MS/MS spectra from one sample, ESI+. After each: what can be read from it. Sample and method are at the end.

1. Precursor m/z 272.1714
60.0560  17; 70.0653  94 (C4H8N+ pyrrolinium (proline/pyrrolidine immonium)); 84.0808  9 (C5H10N+); 98.0599  5 (C5H8NO+); 110.0711  7 (C5H8N3+); 112.0867  17 (C5H10N3+); 115.0864  3 (C5H11N2O+); 116.0704  31 (C5H10NO2+); 130.0861  3 (C6H12NO2+); 140.0817  4 (C6H10N3O+); 152.0704  5; 157.1082  11 (C6H13N4O+); 158.0921  10 (C6H12N3O2+); 175.1187  44 (C6H15N4O2+); 182.0787  4; 195.1123  7 (C10H15N2O2+); 213.1231  21 (C10H17N2O3+); 226.1186  9 (C10H16N3O3+); 238.1186  3; 254.1610  9 (C11H20N5O2+); 255.1446  17 (C11H19N4O3+); 272.1711  100 (C11H22N5O3+ precursor)
ID: Prolylarginine, C11H21N5O3, [M+H]+, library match (level 2). SMILES C(=O)(O)C(CCCNC(=N)N)NC(=O)C1CCCN1. tR 18 s.

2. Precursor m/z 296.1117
70.0654  31 (C4H8N+); 84.0807  82 (C5H10N+); 107.0490  35 (C7H7O+); 110.0714  13; 114.0550  29 (C5H8NO2+); 119.0490  14 (C8H7O+); 123.0438  35 (C7H7O2+); 129.1019  13; 130.0862  16 (C6H12NO2+); 131.0577  26; 136.0391  33 (C7H6NO2+); 136.0755  61 (C8H10NO+); 147.0454  16; 148.0755  36 (C9H10NO+); 152.0695  14 (C8H10NO2+); 165.0546  42 (C9H9O3+); 182.0807  14 (C9H12NO3+); 197.0900  43; 232.0957  15 (C13H14NO3+); 250.1069  97 (C13H16NO4+); 278.1027  56 (C14H16NO5+); 296.1128  100 (C14H18NO6+ precursor)
ID: Ion C14H18NO6+, likely [M+H]+ of C14H17NO6; structure open. tR 25 s.

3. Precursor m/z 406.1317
70.0654  8 (C4H8N+); 72.0810  3 (C4H10N+); 84.0808  26 (C5H10N+); 110.0714  4; 128.0698  2 (C6H10NO2+); 128.8876  2; 129.1019  5; 130.0861  4 (C6H12NO2+); 153.0405  3; 158.0130  2; 203.0525  5 (C6H12NaO6+); 225.1224  4; 226.0684  10 (C8H13NNaO5+); 226.2445  3; 388.1236  2; 406.1315  100 (C14H25NNaO11+ precursor)
ID: Glycan Lacto-N-biose, CC(=O)NC1C(O)OC(CO)C(O)C1OC1OC(CO)C(O)C(O)C1O or a close isomer (C14H25NO11, [M+Na]+). Likely class: Organooxygen compounds. tR 19 s.
Ranked candidates for C14H25NO11 [M+Na]+: GlcNAcbeta1-3Galbeta, CC(=O)NC1C(OC2C(O)C(O)OC(CO)C2O)OC(CO)C(O)C1O: 0.18 | beta-GalNAc-(1->4)-Gal, CC(=O)NC1C(OC2C(CO)OC(O)C(O)C2O)OC(CO)C(O)C1O: 0.06 | Glycan Lacto-N-biose, CC(=O)NC1C(O)OC(CO)C(O)C1OC1OC(CO)C(O)C(O)C1O: 0.04 | 1D-myo-inositol 2-acetamido-2-deoxy-glucopyranoside, CC(=O)NC1C(OC2C(O)C(O)C(O)C(O)C2O)OC(CO)C(O)C1O: 0.03 | CC(=O)NC1C(CO)OC(O)C(O)C1OC1OC(CO)C(O)C(O)C1O: 0.03 | something else: 0.66

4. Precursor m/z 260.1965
70.0654  8 (C4H8N+); 72.0810  3; 81.0336  7 (C5H5O+); 84.0808  100 (C5H10N+); 86.0964  90 (C5H12N+); 116.0709  6 (C5H10NO2+); 129.1020  43 (C6H13N2O+); 130.0501  3; 130.0861  31 (C6H12NO2+); 140.0706  8 (C7H10NO2+); 142.0860  4; 144.1020  10 (C7H14NO2+); 145.0732  7; 147.1126  43 (C6H15N2O2+); 148.0602  11; 168.0655  9; 196.1331  3; 214.1427  19 (C11H20NO3+); 242.1006  13; 242.1384  8; 243.1705  8 (C12H23N2O3+); 260.1956  24 (C12H26N3O3+ precursor)
ID: Composition C12H26N3O3+; not identified further. Likely class: Carboxylic acids and derivatives. Possibly formed in the source. tR 26 s.

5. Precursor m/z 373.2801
70.0653  27 (C4H8N+); 72.0810  11 (C4H10N+); 84.0809  53 (C5H10N+); 86.0965  100 (C5H12N+); 112.0869  6; 114.9422  4; 114.9501  5; 116.0706  22 (C5H10NO2+); 129.1022  44 (C6H13N2O+); 130.0862  48 (C6H12NO2+); 147.1124  50 (C6H15N2O2+); 199.1802  33 (C11H23N2O+); 227.1747  6 (C12H23N2O2+); 256.1778  5; 260.1963  6 (C12H26N3O3+); 366.3541  5
ID: Putatively isoleucylisoleucyllysine (C18H36N4O4, [M+H]+): CCC(C)C(N)C(=O)NC(C(=O)NC(CCCCN)C(=O)O)C(C)CC No standard was run, so an isomer is possible. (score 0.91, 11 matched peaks). tR 27 s.

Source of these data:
Sample origin: Mus musculus
MS platform: Q Exactive
Preparation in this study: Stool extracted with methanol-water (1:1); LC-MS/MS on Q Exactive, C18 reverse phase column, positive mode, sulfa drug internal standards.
Sample metadata: material: stool; method: C18 reverse phase, positive mode, Q Exactive; time: necropsy; strain: C57BL/6N; sleep: ad libitum; treatment: BBS (control); extract: methanol-water (1:1); latitude and longitude as deposited: 42.06 N, 87.67 W
Project: ONR Primary - Stool
MassIVE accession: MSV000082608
